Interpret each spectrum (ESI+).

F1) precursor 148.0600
- TALL [>50%]: 84.0444 [C4H6NO+ (loss of CH2O2 + H2O)]
- MEDIUM [15-50%]: 84.0808	102.0549 [C4H8NO2+ (loss of CH2O2)]	119.0490	130.0497 [C5H8NO3+ (loss of H2O)]
- SHORT [<15%]: 58.9954	76.0216	85.0106	86.9901	88.0392 [C3H6NO2+ (loss of C2H4O2)]	89.9398	91.0542	102.0370	105.0004	107.9503	120.0522	125.9608	130.0286	130.0859	130.9661	131.0160	148.0605 [C5H10NO4+ (precursor)]
Assignment: glutamic acid, NC(CCC(=O)O)C(=O)O; C5H9NO4, [M+H]+. No standard was run. Class: Carboxylic acids and derivatives. (p = 0.92). RT 23 s.
Structure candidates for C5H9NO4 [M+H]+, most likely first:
- glutamic acid, NC(CCC(=O)O)C(=O)O (0.92)
- other (0.08)

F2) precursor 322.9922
- TALL [>50%]: 109.0283 [C6H5O2+]	127.0387 [C6H7O3+]	207.0050
- MEDIUM [15-50%]: 98.9840 [H4O4P+]
- SHORT [<15%]: 81.0335 [C5H5O+]	99.0439 [C5H7O2+]	188.9940	225.0158 [C6H10O7P+ (loss of H3PO4)]	322.9935 [C6H13O11P2+ (precursor)]
Assignment: Ion formula C6H13O11P2+; adduct and structure open. Class: Organooxygen compounds. (p = 1.00). RT 25 s.
Structure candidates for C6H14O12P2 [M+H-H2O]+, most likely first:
- Fosfructose, O=P(O)(O)OCC1OC(O)(COP(=O)(O)O)C(O)C1O (0.30)
- 1,6-di-O-phosphono-fructose, O=C(COP(=O)(O)O)C(O)C(O)C(O)COP(=O)(O)O (0.07)
- other (0.63)

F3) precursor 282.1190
- TALL [>50%]: 150.0772 [C6H8N5+]
- MEDIUM [15-50%]: 120.0806 [C8H10N+]	282.1184 [C11H16N5O4+ (precursor)]
- SHORT [<15%]: 121.0841
Assignment: Ion formula C11H16N5O4+; adduct and structure open. Class: Purine nucleosides. (p = 1.00). RT 27 s.

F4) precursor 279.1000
- TALL [>50%]: 104.0527 [C4H10NS+]	133.0316 [C5H9O2S+ (*C(CCSC)C(=O)O)]	150.0581 [C5H12NO2S+ (*NC(CCSC)C(=O)O)]	221.0184
- MEDIUM [15-50%]: 56.0499 [C3H6N+]	84.0444 [C4H6NO+]	104.1068	130.0497 [C5H8NO3+ (*C(=O)CCC(N)C(=O)O)]
- SHORT [<15%]: 86.0963	102.0549 [C4H8NO2+ (*CCC(N)C(=O)O)]	168.0652 [C8H10NO3+]	216.0692 [C9H14NO3S+ (loss of CH5NO2)]	262.0739 [C10H16NO5S+ (loss of NH3)]	279.0988 [C10H19N2O5S+ (precursor)]
Assignment: gamma-Glutamylmethionine, C10H18N2O5S, [M+H]+, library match (level 2). SMILES CSCCC(NC(=O)CCC(N)C(=O)O)C(=O)O. (Carboxylic acids and derivatives). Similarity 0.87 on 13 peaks. RT 28 s.

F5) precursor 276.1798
- TALL [>50%]: 85.0284 [C4H5O2+]	115.0752 [C6H11O2+]	276.1799 [C13H26NO5+ (precursor)]
- MEDIUM [15-50%]: 60.0812 [C3H10N+]	69.0701 [C5H9+]
- SHORT [<15%]: 97.0646 [C6H9O+]	130.0504 [C5H8NO3+]	144.1013 [C7H14NO2+]
Assignment: CAR 6:0;O, C13H25NO5, [M+H]+; acylcarnitine by its class-specific fragments. RT 29 s.

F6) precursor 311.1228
- TALL [>50%]: 136.0756 [C8H10NO+ tyrosine immonium]	165.0545 [C9H9O3+ (*C(Cc1ccc(O)cc1)C(=O)O)]	182.0809 [C9H12NO3+]
- MEDIUM [15-50%]: 70.0654	84.0445 [C4H6NO+]	123.0440 [C7H7O2+]	130.0498 [C5H8NO3+]	213.1229
- SHORT [<15%]: 119.0490 [C8H7O+]	147.0440 [C9H7O2+]	195.1119	202.0862 [C12H12NO2+]	214.1274	248.0911 [C13H14NO4+ (loss of CH5NO2)]	294.0967 [C14H16NO6+ (loss of NH3)]	311.1196 [C14H19N2O6+ (precursor)]
Assignment: [M+H]+, C14H18N2O6, NC(CCC(O)=NC(Cc1ccc(O)cc1)C(=O)O)C(=O)O, Glutamyltyrosine [level 2]. (Carboxylic acids and derivatives). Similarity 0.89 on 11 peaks. RT 30 s.

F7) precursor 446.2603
- TALL [>50%]: 129.1020 [C6H13N2O+]
- MEDIUM [15-50%]: 84.0808 [C5H10N+]	201.1232 [C9H17N2O3+]	218.1502 [C9H20N3O3+]
- SHORT [<15%]: 86.0960 [C5H12N+]	163.1578	220.1712	446.2611 [C19H36N5O7+ (precursor)]
Assignment: Likely formula C19H35N5O7 ([M+H]+, ion C19H36N5O7+). Class: Polypeptides. (p = 0.99). RT 30 s.

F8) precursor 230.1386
- TALL [>50%]: 84.9597	85.0284 [C4H5O2+]
- MEDIUM [15-50%]: 127.0323	174.8999	192.9105	210.9218	230.1384 [C11H20NO4+ (precursor)]
- SHORT [<15%]: 60.0812 [C3H10N+]	69.0337 [C4H5O+]	171.0650 [C8H11O4+ (loss of C3H9N)]	186.1063
Assignment: CAR 4:1, C11H19NO4, [M+H]+; acylcarnitine by its class-specific fragments. RT 32 s.

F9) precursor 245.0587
- TALL [>50%]: 245.0588 [C9H13N2O4S+ (precursor)]
- MEDIUM [15-50%]: 120.0445 [C7H6NO+]	164.0704 [C9H10NO2+ (loss of H3NO2S)]
- SHORT [<15%]: 70.0653 [C4H8N+]	92.0494 [C6H6N+]	135.0909 [C8H11N2+]	136.0756 [C8H10NO+]	137.0704 [C7H9N2O+]	142.0316 [C6H8NOS+]	163.0870 [C9H11N2O+ (loss of H2O3S)]	228.0319 [C9H10NO4S+ (loss of NH3)]
Assignment: Likely formula C9H12N2O4S ([M+H]+, ion C9H13N2O4S+). (p = 0.98). RT 32 s.

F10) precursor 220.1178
- TALL [>50%]: 90.0549 [C3H8NO2+]
- MEDIUM [15-50%]: 116.0340 [C4H6NO3+ (*C(=O)NCCC(=O)O)]	184.0966 [C9H14NO3+ (loss of 2 H2O)]	202.1070 [C9H16NO4+ (loss of H2O)]	220.1177 [C9H18NO5+ (precursor)]
- SHORT [<15%]: 72.0445 [C3H6NO+]	85.0648 [C5H9O+]	98.0235 [C4H4NO2+]	103.0752 [C5H11O2+ (*C(O)C(C)(C)CO)]	124.0755 [C7H10NO+ (loss of C2H8O4)]	142.0860 [C7H12NO2+ (loss of C2H6O3)]
Assignment: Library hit: pantothenic acid; C9H17NO5; [M+H]+; C(CC(=O)O)NC(=O)C(O)C(C)(C)CO. Belongs to Organic oxygen compounds / Organooxygen compounds. RT 32 s.

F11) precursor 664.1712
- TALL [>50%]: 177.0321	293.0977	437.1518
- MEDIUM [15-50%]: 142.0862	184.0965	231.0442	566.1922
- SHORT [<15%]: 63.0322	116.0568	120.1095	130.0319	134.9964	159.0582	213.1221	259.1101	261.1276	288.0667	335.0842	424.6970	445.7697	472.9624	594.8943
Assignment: Unassigned. RT 33 s.

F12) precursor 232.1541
- TALL [>50%]: 85.0284 [C4H5O2+]
- MEDIUM [15-50%]: 173.0805 [C8H13O4+ (loss of C3H9N)]	232.1539 [C11H22NO4+ (precursor)]
- SHORT [<15%]: 60.0811 [C3H10N+]	84.9597
Assignment: CAR 4:0, C11H21NO4, [M+H]+; acylcarnitine by its class-specific fragments. Branching and the place of the chain on the backbone are not determined. RT 34 s.

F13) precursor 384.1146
- TALL [>50%]: 252.0724 [C9H10N5O4+ (*n1cnc2c(NC(CC(=O)O)C(=O)O)ncnc21)]
- SHORT [<15%]: 136.0613 [C5H6N5+ protonated adenine]	162.0775 [C7H8N5+]	188.0562 [C8H6N5O+]	192.0518 [C7H6N5O2+]	234.0622 [C9H8N5O3+]	253.0743	384.1150 [C14H18N5O8+ (precursor)]
Assignment: [M+H]+ of S-N6-succinyladenosine (C14H17N5O8); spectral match. C(=O)(O)C(CC(=O)O)Nc1ncnc2c1ncn2C1OC(CO)C(O)C1O. Class: Nucleosides, nucleotides, and analogues > Purine nucleosides. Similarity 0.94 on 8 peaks. RT 35 s.

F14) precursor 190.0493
- TALL [>50%]: 134.0598 [C8H8NO+ (loss of C2O2)]	162.0548 [C9H8NO2+ (loss of CO)]
- MEDIUM [15-50%]: 106.0650 [C7H8N+ (loss of C3O3)]	190.0499 [C10H8NO3+ (precursor)]
- SHORT [<15%]: 126.0365	172.9532
Assignment: Ion formula C10H8NO3+; adduct and structure open. (p = 0.99). RT 36 s.

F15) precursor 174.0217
- TALL [>50%]: 86.0059 [C3H4NS+ (loss of C3H4O3)]	128.0163 [C5H6NOS+ (loss of CH2O2)]	174.0214 [C6H8NO3S+ (precursor)]
- MEDIUM [15-50%]: 85.0284 [C4H5O2+ (loss of C2H3NOS)]	132.0114 [C4H6NO2S+ (loss of C2H2O)]
- SHORT [<15%]: 70.0653 [C4H8N+]	78.0396	118.0655	132.0803	167.0057
Assignment: Tentative composition C6H8NO3S+. (p = 0.66). RT 40 s.
Structure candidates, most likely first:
- CC(=O)C1=NC(C(=O)O)CS1 as [M+H]+ (in silico) (0.10)
- 7-oxo-4-thia-1-azabicyclo[3.2.0]heptane-2-carboxylic acid, O=C(O)C1CSC2CC(=O)N21 as [M+H]+ (0.09)
- 7-oxo-3-thia-1-azabicyclo[3.2.0]heptane-2-carboxylic acid, O=C(O)C1SCC2CC(=O)N21 as [M+H]+ (0.08)
- 2-(carboxymethyl)-1,3-thiazolidine-4-carboxylic acid, O=C(O)CC1NC(C(=O)O)CS1 as [M+H-H2O]+ (0.06)
- other (0.67)

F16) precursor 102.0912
- TALL [>50%]: 57.0703 [C4H9+ (loss of CH3NO)]	102.0912 [C5H12NO+ (precursor)]
- MEDIUM [15-50%]: 84.0808 [C5H10N+ (loss of H2O)]	97.0075
- SHORT [<15%]: 57.0340 [C3H5O+ (loss of C2H7N)]	60.9868	67.0545 [C5H7+ (loss of H2O + NH3)]	71.9520	73.0524	78.9971	84.9597	85.0648 [C5H9O+ (loss of NH3)]
Assignment: Ion formula C5H12NO+; adduct and structure open. (p = 1.00). RT 41 s.

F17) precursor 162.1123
- TALL [>50%]: 162.1123 [C7H16NO3+ (precursor)]
- MEDIUM [15-50%]: 60.0812 [C3H10N+]	103.0388 [C4H7O3+ (loss of C3H9N)]
- SHORT [<15%]: 80.9450	84.9599	85.0283 [C4H5O2+ (loss of C3H11NO)]	102.0912 [C5H12NO+ (loss of C2H4O2)]	116.9657	139.9821
Assignment: Ion formula C7H16NO3+; adduct and structure open. Class: Organonitrogen compounds. (p = 1.00). RT 46 s.

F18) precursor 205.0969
- TALL [>50%]: 146.0598 [C9H8NO+ (loss of C2H5NO)]	188.0701 [C11H10NO2+ (loss of NH3)]
- MEDIUM [15-50%]: 85.0284
- SHORT [<15%]: 84.9598	118.0649 [C8H8N+ (loss of C3H5NO2)]	132.0802 [C9H10N+ (loss of C2H3NO2)]	144.0808 [C10H10N+ (loss of CH3NO2)]	159.0916 [C10H11N2+ (loss of CH2O2)]	189.0733
Assignment: Tryptophan, C11H12N2O2, [M+H]+, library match (level 2). SMILES NC(Cc1c[nH]c2ccccc12)C(=O)O Alternative with the same formula: O=C(O)CNCc1c[nH]c2ccccc12. Belongs to Organoheterocyclic compounds > Indoles and derivatives. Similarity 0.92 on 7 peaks. RT 50 s.

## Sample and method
Species: Mus musculus
Mass spectrometer: Q Exactive
Preparation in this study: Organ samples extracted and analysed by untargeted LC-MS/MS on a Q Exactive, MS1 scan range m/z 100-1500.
Material: lung
Sex: female
Dataset: ABX 3D Mouse Plates 22-28
Tags: 3DMouse
